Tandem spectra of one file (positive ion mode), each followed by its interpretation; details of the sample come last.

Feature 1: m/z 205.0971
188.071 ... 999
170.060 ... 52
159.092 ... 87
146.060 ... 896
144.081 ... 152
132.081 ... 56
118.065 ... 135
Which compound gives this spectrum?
[M+H]+ of Tryptophan (C11H12N2O2); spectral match. NC(Cc1c[nH]c2ccccc12)C(=O)O The spectrum does not separate it from O=C(O)CNCc1c[nH]c2ccccc12. Belongs to Organoheterocyclic compounds / Indoles and derivatives. Observed at 166 s.
Peak formulas, by exact mass: 188.071 C11H10NO2+ | 170.060 C11H8NO+ | 159.092 C10H11N2+ | 146.060 C9H8NO+ | 144.081 C10H10N+ | 132.081 C9H10N+ | 118.065 C8H8N+

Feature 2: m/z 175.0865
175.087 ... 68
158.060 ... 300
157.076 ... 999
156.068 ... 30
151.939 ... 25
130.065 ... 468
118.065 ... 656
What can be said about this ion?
C10H11N2O+; most likely C10H10N2O as [M+H]+. No structure assigned. Observed at 161 s.
Candidates for C10H10N2O [M+H]+, with the chance of each: 2-amino-1-(1H-indol-3-yl)ethanone, NCC(=O)c1c[nH]c2ccccc12: 0.33 | other: 0.67
Peak formulas, by exact mass: 175.087 C10H11N2O+ (precursor) | 158.060 C10H8NO+ | 157.076 C10H9N2+ | 130.065 C9H8N+ | 118.065 C8H8N+

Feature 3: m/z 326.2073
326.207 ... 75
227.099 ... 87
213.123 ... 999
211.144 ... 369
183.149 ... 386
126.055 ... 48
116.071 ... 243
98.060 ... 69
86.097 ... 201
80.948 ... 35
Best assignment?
C16H28N3O4+; most likely C16H27N3O4 as [M+H]+. No structure assigned. Class: Polypeptides. Observed at 169 s.
Candidates for C16H27N3O4 [M+H]+, with the chance of each: Ile-Pro-Pro, CCC(C)C(N)C(=O)N1CCCC1C(=O)N1CCCC1C(=O)O: 0.47 | Leu-Pro-Pro, CC(C)CC(N)C(=O)N1CCCC1C(=O)N1CCCC1C(=O)O: 0.32 | other: 0.21
Peak formulas, by exact mass: 326.207 C16H28N3O4+ (precursor) | 213.123 C10H17N2O3+ | 211.144 C11H19N2O2+ | 183.149 C10H19N2O+ | 126.055 C6H8NO2+ | 116.071 C5H10NO2+ | 98.060 C5H8NO+ | 86.097 C5H12N+

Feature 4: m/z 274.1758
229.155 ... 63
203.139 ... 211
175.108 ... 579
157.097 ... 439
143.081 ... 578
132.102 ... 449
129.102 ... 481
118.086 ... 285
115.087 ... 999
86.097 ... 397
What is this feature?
C12H24N3O4+; most likely C12H23N3O4 as [M+H]+. No structure assigned. Observed at 160 s.
Candidates for C12H23N3O4 [M+H]+, with the chance of each: Ala-Ala-Leu, CC(C)CC(NC(=O)C(C)NC(=O)C(C)N)C(=O)O: 0.19 | Ala-Ala-Ile, CCC(C)C(NC(=O)C(C)NC(=O)C(C)N)C(=O)O: 0.14 | other: 0.67
Peak formulas, by exact mass: 229.155 C11H21N2O3+ | 203.139 C9H19N2O3+ | 175.108 C7H15N2O3+ | 157.097 C7H13N2O2+ | 143.081 C6H11N2O2+ | 132.102 C6H14NO2+ | 129.102 C6H13N2O+ | 118.086 C5H12NO2+ | 115.087 C5H11N2O+ | 86.097 C5H12N+

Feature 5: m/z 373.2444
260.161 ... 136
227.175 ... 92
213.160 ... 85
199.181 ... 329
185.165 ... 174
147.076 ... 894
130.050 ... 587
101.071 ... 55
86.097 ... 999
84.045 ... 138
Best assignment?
C17H33N4O5+; most likely C17H32N4O5 as [M+H]+. No structure assigned. Observed at 156 s.
Peak formulas, by exact mass: 260.161 C11H22N3O4+ | 227.175 C12H23N2O2+ | 213.160 C11H21N2O2+ | 199.181 C11H23N2O+ | 185.165 C10H21N2O+ | 147.076 C5H11N2O3+ | 130.050 C5H8NO3+ | 101.071 C4H9N2O+ | 86.097 C5H12N+ | 84.045 C4H6NO+

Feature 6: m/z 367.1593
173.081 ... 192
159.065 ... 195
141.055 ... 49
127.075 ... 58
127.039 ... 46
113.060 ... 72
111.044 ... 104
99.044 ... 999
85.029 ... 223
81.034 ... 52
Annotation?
C15H27O10+; most likely C15H26O10 as [M+H]+. No structure assigned. Observed at 150 s.
Peak formulas, by exact mass: 173.081 C8H13O4+ | 159.065 C7H11O4+ | 141.055 C7H9O3+ | 127.075 C7H11O2+ | 127.039 C6H7O3+ | 113.060 C6H9O2+ | 111.044 C6H7O2+ | 99.044 C5H7O2+ | 85.029 C4H5O2+ | 81.034 C5H5O+

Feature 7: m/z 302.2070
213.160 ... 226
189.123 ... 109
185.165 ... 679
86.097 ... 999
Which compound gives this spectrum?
C14H28N3O4+; most likely C14H27N3O4 as [M+H]+. No structure assigned. Class: Polypeptides. Observed at 146 s.
Peak formulas, by exact mass: 213.160 C11H21N2O2+ | 189.123 C8H17N2O3+ | 185.165 C10H21N2O+ | 86.097 C5H12N+

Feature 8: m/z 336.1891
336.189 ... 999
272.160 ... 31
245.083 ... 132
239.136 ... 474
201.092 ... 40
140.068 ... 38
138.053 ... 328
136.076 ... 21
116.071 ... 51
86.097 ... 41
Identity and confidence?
C15H27N3NaO4+; most likely C15H27N3O4 as [M+Na]+. No structure assigned. Observed at 162 s.
Candidates for C15H27N3O4 [M+Na]+, with the chance of each: Val-Val-Pro, CC(C)C(N)C(=O)NC(C(=O)N1CCCC1C(=O)O)C(C)C: 0.44 | other: 0.56
Peak formulas, by exact mass: 336.189 C15H27N3NaO4+ (precursor) | 272.160 C12H22N3O4+ | 239.136 C10H20N2NaO3+ | 140.068 C5H11NNaO2+ | 138.053 C5H9NNaO2+ | 136.076 C8H10NO+ | 116.071 C5H10NO2+ | 86.097 C5H12N+

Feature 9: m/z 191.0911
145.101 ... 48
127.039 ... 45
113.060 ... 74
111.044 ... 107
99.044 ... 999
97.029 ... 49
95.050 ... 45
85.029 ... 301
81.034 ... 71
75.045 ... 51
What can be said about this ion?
C8H15O5+; most likely C8H14O5 as [M+H]+. No structure assigned. Observed at 151 s.
Peak formulas, by exact mass: 127.039 C6H7O3+ | 113.060 C6H9O2+ | 111.044 C6H7O2+ | 99.044 C5H7O2+ | 97.029 C5H5O2+ | 95.050 C6H7O+ | 85.029 C4H5O2+ | 81.034 C5H5O+ | 75.045 C3H7O2+

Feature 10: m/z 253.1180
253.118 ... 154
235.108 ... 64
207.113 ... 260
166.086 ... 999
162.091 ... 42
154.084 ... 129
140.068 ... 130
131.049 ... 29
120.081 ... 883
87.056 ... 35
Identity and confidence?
Level 3: C12H16N2O4 | [M+H]+ | Ser-phe or isomer | c1cccc(CC(NC(=O)C(N)CO)C(=O)O)c1. Class: Organic acids and derivatives > Carboxylic acids and derivatives. Observed at 152 s.
Peak formulas, by exact mass: 253.118 C12H17N2O4+ (precursor) | 235.108 C12H15N2O3+ | 207.113 C11H15N2O2+ | 166.086 C9H12NO2+ | 162.091 C10H12NO+ | 131.049 C9H7O+ | 120.081 C8H10N+ | 87.056 C3H7N2O+

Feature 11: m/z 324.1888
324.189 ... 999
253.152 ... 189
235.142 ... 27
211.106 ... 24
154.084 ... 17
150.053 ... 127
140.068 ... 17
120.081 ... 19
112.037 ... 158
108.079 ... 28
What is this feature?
C14H27N3NaO4+; most likely C14H27N3O4 as [M+Na]+. No structure assigned. Another ion of the same compound would help confirm this. Observed at 148 s.
Peak formulas, by exact mass: 324.189 C14H27N3NaO4+ (precursor) | 253.152 C11H22N2NaO3+ | 235.142 C11H20N2NaO2+ | 211.106 C8H16N2NaO3+ | 154.084 C6H13NNaO2+ | 150.053 C6H9NNaO2+ | 140.068 C5H11NNaO2+ | 120.081 C8H10N+ | 112.037 C3H7NNaO2+ | 108.079 C5H11NNa+

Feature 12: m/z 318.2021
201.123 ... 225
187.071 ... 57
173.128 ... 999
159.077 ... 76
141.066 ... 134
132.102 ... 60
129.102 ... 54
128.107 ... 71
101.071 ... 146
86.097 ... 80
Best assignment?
C14H28N3O5+; most likely C14H27N3O5 as [M+H]+. No structure assigned. Class: Polypeptides. Observed at 153 s.
Candidates for C14H27N3O5 [M+H]+, with the chance of each: Thr-Val-Val, CC(C)C(NC(=O)C(NC(=O)C(N)C(C)O)C(C)C)C(=O)O: 0.15 | Ser-Leu-Val, CC(C)CC(NC(=O)C(N)CO)C(=O)NC(C(=O)O)C(C)C: 0.03 | other: 0.82
Peak formulas, by exact mass: 201.123 C9H17N2O3+ | 187.071 C7H11N2O4+ | 173.128 C8H17N2O2+ | 159.077 C6H11N2O3+ | 141.066 C6H9N2O2+ | 132.102 C6H14NO2+ | 129.102 C6H13N2O+ | 128.107 C7H14NO+ | 101.071 C4H9N2O+ | 86.097 C5H12N+

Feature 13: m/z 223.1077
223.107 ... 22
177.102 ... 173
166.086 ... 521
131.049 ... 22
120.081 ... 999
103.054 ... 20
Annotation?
[M+H]+ of Glycyl-L-phenylalanine (C11H14N2O3); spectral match. NCC(=O)NC(Cc1ccccc1)C(=O)O Isomers are not excluded. Class: Carboxylic acids and derivatives. Observed at 157 s.
Peak formulas, by exact mass: 223.107 C11H15N2O3+ (precursor) | 177.102 C10H13N2O+ | 166.086 C9H12NO2+ (*NC(Cc1ccccc1)C(=O)O) | 131.049 C9H7O+ | 120.081 C8H10N+ phenylalanine immonium | 103.054 C8H7+

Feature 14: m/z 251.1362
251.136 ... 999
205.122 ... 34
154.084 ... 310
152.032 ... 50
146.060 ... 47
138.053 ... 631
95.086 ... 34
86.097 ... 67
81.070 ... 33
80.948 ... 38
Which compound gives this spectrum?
C11H20N2NaO3+; most likely C11H20N2O3 as [M+Na]+. No structure assigned. Class: Carboxylic acids and derivatives. Observed at 153 s.
Peak formulas, by exact mass: 251.136 C11H20N2NaO3+ (precursor) | 154.084 C6H13NNaO2+ | 152.032 C5H7NNaO3+ | 146.060 C9H8NO+ | 138.053 C5H9NNaO2+ | 95.086 C7H11+ | 86.097 C5H12N+ | 81.070 C6H9+

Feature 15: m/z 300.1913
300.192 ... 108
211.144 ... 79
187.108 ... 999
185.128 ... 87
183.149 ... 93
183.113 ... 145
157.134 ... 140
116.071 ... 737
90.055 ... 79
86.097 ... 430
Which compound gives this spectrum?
C14H26N3O4+; most likely C14H25N3O4 as [M+H]+. No structure assigned. Observed at 149 s.
Peak formulas, by exact mass: 300.192 C14H26N3O4+ (precursor) | 211.144 C11H19N2O2+ | 187.108 C8H15N2O3+ | 185.128 C9H17N2O2+ | 183.149 C10H19N2O+ | 183.113 C9H15N2O2+ | 157.134 C8H17N2O+ | 116.071 C5H10NO2+ | 90.055 C3H8NO2+ | 86.097 C5H12N+

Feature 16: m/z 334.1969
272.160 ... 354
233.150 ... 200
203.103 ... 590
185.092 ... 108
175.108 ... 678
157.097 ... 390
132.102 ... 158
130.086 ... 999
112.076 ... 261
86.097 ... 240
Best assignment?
C14H28N3O6+; most likely C14H27N3O6 as [M+H]+. No structure assigned. Observed at 166 s.
Peak formulas, by exact mass: 272.160 C12H22N3O4+ | 233.150 C10H21N2O4+ | 203.103 C8H15N2O4+ | 185.092 C8H13N2O3+ | 175.108 C7H15N2O3+ | 157.097 C7H13N2O2+ | 132.102 C6H14NO2+ | 130.086 C6H12NO2+ | 112.076 C6H10NO+ | 86.097 C5H12N+

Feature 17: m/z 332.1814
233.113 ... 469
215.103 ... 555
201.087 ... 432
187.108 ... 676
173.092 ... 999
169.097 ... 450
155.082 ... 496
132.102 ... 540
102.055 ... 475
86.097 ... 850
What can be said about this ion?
C14H26N3O6+; most likely C14H25N3O6 as [M+H]+. No structure assigned. Observed at 167 s.
Candidates for C14H25N3O6 [M+H]+, with the chance of each: Glu-Ala-Leu, CC(C)CC(NC(=O)C(C)NC(=O)C(N)CCC(=O)O)C(=O)O: 0.08 | Glu-Ala-Ile, CCC(C)C(NC(=O)C(C)NC(=O)C(N)CCC(=O)O)C(=O)O: 0.05 | other: 0.87
Peak formulas, by exact mass: 233.113 C9H17N2O5+ | 215.103 C9H15N2O4+ | 201.087 C8H13N2O4+ | 187.108 C8H15N2O3+ | 173.092 C7H13N2O3+ | 169.097 C8H13N2O2+ | 155.082 C7H11N2O2+ | 132.102 C6H14NO2+ | 102.055 C4H8NO2+ | 86.097 C5H12N+

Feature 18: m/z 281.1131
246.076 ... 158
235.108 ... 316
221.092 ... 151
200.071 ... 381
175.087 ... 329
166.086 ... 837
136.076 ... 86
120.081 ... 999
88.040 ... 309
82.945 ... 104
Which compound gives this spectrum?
[M+H]+ of Asp-Phe (C13H16N2O5); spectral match. NC(CC(=O)O)C(=O)NC(Cc1ccccc1)C(=O)O A positional isomer or stereoisomer could give the same spectrum. Observed at 168 s.
Peak formulas, by exact mass: 246.076 C13H12NO4+ | 235.108 C12H15N2O3+ | 221.092 C11H13N2O3+ (*C(N)C(=O)NC(Cc1ccccc1)C(=O)O) | 200.071 C12H10NO2+ | 175.087 C10H11N2O+ | 166.086 C9H12NO2+ (*NC(Cc1ccccc1)C(=O)O) | 120.081 C8H10N+ phenylalanine immonium | 88.040 C3H6NO2+

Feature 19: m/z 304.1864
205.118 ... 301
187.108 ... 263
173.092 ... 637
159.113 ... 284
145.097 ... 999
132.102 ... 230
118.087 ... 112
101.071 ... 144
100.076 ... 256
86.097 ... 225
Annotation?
C13H26N3O5+; most likely C13H25N3O5 as [M+H]+. No structure assigned. Class: Polypeptides. Observed at 166 s.
Candidates for C13H25N3O5 [M+H]+, with the chance of each: Ala-Thr-Leu, CC(C)CC(NC(=O)C(NC(=O)C(C)N)C(C)O)C(=O)O: 0.10 | Thr-Ala-Leu, CC(C)CC(NC(=O)C(C)NC(=O)C(N)C(C)O)C(=O)O: 0.06 | Ala-Thr-Ile, CCC(C)C(NC(=O)C(NC(=O)C(C)N)C(C)O)C(=O)O: 0.04 | other: 0.80
Peak formulas, by exact mass: 205.118 C8H17N2O4+ | 187.108 C8H15N2O3+ | 173.092 C7H13N2O3+ | 159.113 C7H15N2O2+ | 145.097 C6H13N2O2+ | 132.102 C6H14NO2+ | 118.087 C5H12NO2+ | 101.071 C4H9N2O+ | 100.076 C5H10NO+ | 86.097 C5H12N+

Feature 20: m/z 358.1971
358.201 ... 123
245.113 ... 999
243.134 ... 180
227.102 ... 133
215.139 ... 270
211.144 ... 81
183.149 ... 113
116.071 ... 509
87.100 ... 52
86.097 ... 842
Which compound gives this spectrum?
C16H28N3O6+; most likely C16H27N3O6 as [M+H]+. No structure assigned. Observed at 158 s.
Peak formulas, by exact mass: 358.201 C16H28N3O6+ (precursor) | 245.113 C10H17N2O5+ | 243.134 C11H19N2O4+ | 227.102 C10H15N2O4+ | 215.139 C10H19N2O3+ | 211.144 C11H19N2O2+ | 183.149 C10H19N2O+ | 116.071 C5H10NO2+ | 86.097 C5H12N+

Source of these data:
Source given for the study: environmental samples
Instrument: Q Exactive
Preparation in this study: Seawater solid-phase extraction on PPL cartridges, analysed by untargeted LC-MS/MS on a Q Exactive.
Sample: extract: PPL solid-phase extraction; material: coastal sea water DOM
Project: Coastla Survey from Algoa Bay South Africa
